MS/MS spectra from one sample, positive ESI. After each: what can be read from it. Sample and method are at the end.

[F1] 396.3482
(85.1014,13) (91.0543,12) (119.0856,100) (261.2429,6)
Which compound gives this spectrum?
The ion is C24H46NO3+. (p = 0.96). It comes off at 726 s.
Peak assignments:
- 85.1014 C6H13+
- 91.0543 C7H7+
- 119.0856 C9H11+
- 261.2429 C15H33O3+ (loss of C9H13N)

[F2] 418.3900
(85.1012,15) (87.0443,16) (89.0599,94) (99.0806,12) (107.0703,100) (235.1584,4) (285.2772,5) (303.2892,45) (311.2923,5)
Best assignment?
The ion is C24H52NO4+. (p = 0.94). It comes off at 727 s.
Peak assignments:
- 85.1012 C6H13+
- 87.0443 C4H7O2+
- 99.0806 C6H11O+
- 107.0703 C4H11O3+
- 303.2892 C18H39O3+ (loss of C6H13NO)

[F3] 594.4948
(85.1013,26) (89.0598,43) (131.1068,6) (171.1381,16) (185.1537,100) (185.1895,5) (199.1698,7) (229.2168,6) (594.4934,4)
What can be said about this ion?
Ion C32H68NO8+, likely [M+NH4]+ of C32H64O8; structure open. (p = 0.96). It comes off at 739 s.
Structure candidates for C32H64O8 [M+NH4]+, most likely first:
- CCCCCCCCCCOCCOCCOCCOCCOCCOCCOC(=O)CCCCCCCCC, p=0.18
- CCCCCCCCCCCOCCOCCOCCOCCOCCOCCOC(=O)CCCCCCCC (in silico), p=0.08
- other, p=0.74
Peak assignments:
- 85.1013 C6H13+
- 131.1068 C7H15O2+
- 171.1381 C10H19O2+
- 185.1537 C11H21O2+
- 185.1895 C12H25O+
- 199.1698 C12H23O2+
- 229.2168 C14H29O2+
- 594.4934 precursor

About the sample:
Source given for the study: environmental samples
MS platform: Q Exactive
Preparation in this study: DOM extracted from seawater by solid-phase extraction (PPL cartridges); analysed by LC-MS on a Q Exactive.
Extract: solid-phase extraction (PPL)
Method: Q Exactive LC-MS
Setting: coral reef
Material: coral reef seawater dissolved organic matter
Study: DOM - Curacao Coral Reef
Tags: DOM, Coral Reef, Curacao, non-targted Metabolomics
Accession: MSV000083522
